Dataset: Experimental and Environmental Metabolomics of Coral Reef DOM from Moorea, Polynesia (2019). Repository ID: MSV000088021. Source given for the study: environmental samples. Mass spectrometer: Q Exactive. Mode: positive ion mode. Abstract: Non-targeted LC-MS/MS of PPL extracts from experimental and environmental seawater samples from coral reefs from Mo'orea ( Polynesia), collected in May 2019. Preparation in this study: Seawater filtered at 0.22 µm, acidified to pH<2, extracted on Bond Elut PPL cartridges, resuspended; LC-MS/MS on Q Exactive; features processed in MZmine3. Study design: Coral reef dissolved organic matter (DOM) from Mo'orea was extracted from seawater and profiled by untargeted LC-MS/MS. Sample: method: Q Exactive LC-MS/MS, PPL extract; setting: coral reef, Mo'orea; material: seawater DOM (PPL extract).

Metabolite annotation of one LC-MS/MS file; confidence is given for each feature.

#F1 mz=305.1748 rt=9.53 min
97.101 252 C7H13+
103.039 351 C4H7O3+
107.086 259 C8H11+
109.101 243 C8H13+
111.117 288 C8H15+
129.018 529 C5H5O4+
159.117 245 C12H15+
287.165 428 C18H23O3+ (loss of H2O)
287.201 492
305.175 999 C18H25O4+ precursor
Assignment: The ion is C18H25O4+.

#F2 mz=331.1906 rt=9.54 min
81.070 103 C6H9+
95.086 147 C7H11+
98.984 410
105.034 999 C7H5O+
107.086 116 C8H11+
119.086 106 C9H11+
121.101 141 C9H13+
312.986 501
313.181 253 C20H25O3+ (loss of H2O)
331.191 356 C20H27O4+ precursor
Assignment: The ion is C20H27O4+.

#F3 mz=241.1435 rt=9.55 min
93.070 49 C7H9+
107.086 339 C8H11+
121.101 686 C9H13+
135.080 263 C9H11O+
149.096 999 C10H13O+ (loss of C3H8O3)
163.075 180 C10H11O2+ (loss of C3H10O2)
177.091 199 C11H13O2+ (loss of C2H8O2)
181.122 197 C11H17O2+ (loss of C2H4O2)
191.107 76 C12H15O2+ (loss of CH6O2)
209.117 294 C12H17O3+ (loss of CH4O)
Assignment: C13H21O4+; most likely C13H20O4 as [M+H]+. No structure assigned.

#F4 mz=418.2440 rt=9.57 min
83.049 53 C5H7O+
101.060 223 C5H9O2+
111.044 468 C6H7O2+
129.055 532 C6H9O3+
147.065 292 C6H11O4+
183.102 260 C10H15O3+
201.112 999 C10H17O4+
255.159 47 C14H23O4+
329.159 114 C16H25O7+ (loss of C4H11NO)
401.218 268 C20H33O8+ (loss of NH3)
Assignment: The ion is C20H36NO8+.

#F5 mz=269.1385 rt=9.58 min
107.086 223 C8H11+
121.101 546 C9H13+
135.080 163 C9H11O+
149.096 999 C10H13O+
177.091 702 C11H13O2+ (loss of C3H8O3)
181.122 151 C11H17O2+ (loss of C3H4O3)
191.107 146 C12H15O2+ (loss of C2H6O3)
209.117 431 C12H17O3+ (loss of C2H4O2)
237.112 141 C13H17O4+ (loss of CH4O)
251.201 347
Assignment: The ion is C14H21O5+.

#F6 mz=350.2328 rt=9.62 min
81.070 158 C6H9+
173.133 162 C13H17+
213.128 151
215.144 221 C15H19O+
269.190 163 C19H25O+ (loss of CH7NO3)
287.201 266 C19H27O2+ (loss of CH5NO2)
297.185 400 C20H25O2+ (loss of 2 H2O + NH3)
315.196 999 C20H27O3+ (loss of H2O + NH3)
333.206 817 C20H29O4+ (loss of NH3)
350.234 236 C20H32NO4+ precursor
Assignment: C20H32NO4+; most likely C20H28O4 as [M+NH4]+. No structure assigned.

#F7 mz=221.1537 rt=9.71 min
105.070 52 C8H9+
119.086 75 C9H11+
133.101 91 C10H13+ (loss of C4H8O2)
147.117 134 C11H15+ (loss of C3H6O2)
151.075 44 C9H11O2+ (loss of C5H10)
161.133 229 C12H17+ (loss of C2H4O2)
175.148 42 C13H19+ (loss of CH2O2)
189.127 55 C13H17O+ (loss of CH4O)
203.144 47 C14H19O+ (loss of H2O)
221.154 999 C14H21O2+ precursor
Assignment: The ion is C14H21O2+.

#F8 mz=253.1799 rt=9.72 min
81.070 185 C6H9+
95.086 275 C7H11+
109.101 215 C8H13+
139.075 356 C8H11O2+
165.128 580 C11H17O+ (loss of C4H8O2)
179.107 300 C11H15O2+ (loss of C4H10O)
181.122 369 C11H17O2+ (loss of C4H8O)
197.117 490 C11H17O3+ (loss of C4H8)
235.169 288 C15H23O2+ (loss of H2O)
253.180 999 C15H25O3+ precursor
Assignment: The ion is C15H25O3+.

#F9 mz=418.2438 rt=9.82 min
83.049 55 C5H7O+
101.060 208 C5H9O2+
111.044 442 C6H7O2+
129.055 495 C6H9O3+
147.065 279 C6H11O4+
183.102 258 C10H15O3+
201.112 999 C10H17O4+
255.159 47 C14H23O4+
329.160 100 C16H25O7+ (loss of C4H11NO)
401.218 282 C20H33O8+ (loss of NH3)
Assignment: The ion is C20H36NO8+.

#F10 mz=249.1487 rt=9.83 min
95.086 60 C7H11+
113.023 83 C5H5O3+
121.101 177 C9H13+
175.076 80 C11H11O2+ (loss of C4H10O)
179.070 396 C10H11O3+ (loss of C5H10)
189.128 69 C13H17O+ (loss of C2H4O2)
193.086 67 C11H13O3+ (loss of C4H8)
213.127 73 C15H17O+ (loss of 2 H2O)
231.138 999 C15H19O2+ (loss of H2O)
249.149 822 C15H21O3+ precursor
Assignment: C15H21O3+; most likely C15H20O3 as [M+H]+. No structure assigned.

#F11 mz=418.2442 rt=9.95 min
101.060 210 C5H9O2+
111.044 511 C6H7O2+
129.055 557 C6H9O3+
147.065 307 C6H11O4+
183.102 277 C10H15O3+
201.112 999 C10H17O4+
217.123 140 C14H17O2+
249.148 145
277.144 245
401.218 280 C20H33O8+ (loss of NH3)
Assignment: The ion is C20H36NO8+.

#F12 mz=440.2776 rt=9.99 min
81.070 194 C6H9+
95.086 237 C7H11+
107.086 162 C8H11+
109.101 191 C8H13+
119.086 143 C9H11+
135.081 143 C9H11O+
212.165 786 C12H22NO2+
277.216 159 C18H29O2+
299.258 999 C18H35O3+
422.269 299
Assignment: Fragments are those of a lysophosphatidylethanolamine. Mass fits LPE 15:0, C20H42NO7P, as [M+H]+.

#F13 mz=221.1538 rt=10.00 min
107.086 108 C8H11+
119.086 69 C9H11+
147.081 56 C10H11O+ (loss of C4H10O)
153.091 265 C9H13O2+ (loss of C5H8)
165.091 335 C10H13O2+ (loss of C4H8)
179.143 81 C12H19O+ (loss of C2H2O)
193.159 372 C13H21O+ (loss of CO)
203.107 64
203.143 130 C14H19O+ (loss of H2O)
221.154 999 C14H21O2+ precursor
Assignment: The ion is C14H21O2+.

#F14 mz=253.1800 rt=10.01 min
95.049 47 C6H7O+
97.029 101 C5H5O2+
99.044 32
123.044 100 C7H7O2+
141.055 534 C7H9O3+
151.112 44 C10H15O+
179.107 212 C11H15O2+ (loss of C4H10O)
197.117 999 C11H17O3+ (loss of C4H8)
235.112 39
253.180 152 C15H25O3+ precursor
Assignment: C15H25O3+; most likely C15H24O3 as [M+H]+. No structure assigned.
Candidates for C15H24O3 [M+H]+, with the chance of each: 5,7-ditert-butyl-8-oxabicyclo[3.2.1]octane-3,6-dione, CC(C)(C)C1C(=O)C2(C(C)(C)C)CC(=O)CC1O2, p=0.09 | CC(C)(C)CC(=O)C=CC=CC(=O)OC(C)(C)C (in silico), p=0.04 | none of these, p=0.87

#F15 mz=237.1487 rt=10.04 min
119.086 132 C9H11+
127.075 130 C7H11O2+
153.091 407 C9H13O2+ (loss of C5H8O)
161.133 274 C12H17+ (loss of C2H4O3)
173.133 178 C13H17+ (loss of CH2O2 + H2O)
175.148 132 C13H19+ (loss of CH2O3)
201.164 260
209.154 197 C13H21O2+ (loss of CO)
219.138 284 C14H19O2+ (loss of H2O)
237.149 999 C14H21O3+ precursor
Assignment: C14H21O3+; most likely C14H20O3 as [M+H]+. No structure assigned.

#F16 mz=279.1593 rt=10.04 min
87.044 86 C4H7O2+
95.086 48 C7H11+
109.065 56 C7H9O+
115.039 70 C5H7O3+
165.128 224 C11H17O+
191.107 188 C12H15O2+ (loss of C4H8O2)
215.107 48 C14H15O2+ (loss of C2H8O2)
233.154 867 C15H21O2+ (loss of CH2O2)
261.149 999 C16H21O3+ (loss of H2O)
279.161 64 C16H23O4+ precursor
Assignment: C16H23O4+; most likely C16H22O4 as [M+H]+. No structure assigned. Class: Organooxygen compounds.

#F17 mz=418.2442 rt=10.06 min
101.060 189 C5H9O2+
111.044 460 C6H7O2+
129.055 519 C6H9O3+
147.065 271 C6H11O4+
183.102 262 C10H15O3+
201.112 999 C10H17O4+
223.133 125 C13H19O3+
249.149 123
277.144 206
401.218 271 C20H33O8+ (loss of NH3)
Assignment: The ion is C20H36NO8+.

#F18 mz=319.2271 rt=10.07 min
81.070 191 C6H9+
95.086 258 C7H11+
107.086 244 C8H11+
109.101 288 C8H13+
119.086 144 C9H11+
121.101 225 C9H13+
245.154 256 C16H21O2+ (loss of C4H10O)
261.185 999 C17H25O2+ (loss of C3H6O)
301.217 411 C20H29O2+ (loss of H2O)
319.228 408 C20H31O3+ precursor
Assignment: The ion is C20H31O3+.

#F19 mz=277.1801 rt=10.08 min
81.070 220 C6H9+
85.101 163 C6H13+
89.060 874
95.086 168 C7H11+
133.086 158
137.060 999 C8H9O2+
147.044 241 C9H7O2+
151.097 243
165.055 288 C9H9O3+
277.180 246 C17H25O3+ precursor
Assignment: C17H25O3+; most likely C17H24O3 as [M+H]+. No structure assigned.
Candidates for C17H24O3 [M+H]+, with the chance of each: 3,5-Di-tert-butyl-4-hydroxycinnamic acid, (E)-, CC(C)(C)c1cc(C=CC(=O)O)cc(C(C)(C)C)c1O, p=0.16 | none of these, p=0.84

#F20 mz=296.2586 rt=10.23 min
81.070 738 C6H9+
85.101 242 C6H13+
95.086 957 C7H11+
109.101 591 C8H13+
113.096 299 C7H13O+
121.101 215 C9H13+
123.117 240 C9H15+
261.222 227 C18H29O+ (loss of H2O + NH3)
279.232 999 C18H31O2+ (loss of NH3)
296.259 268 C18H34NO2+ precursor
Assignment: The ion is C18H34NO2+.
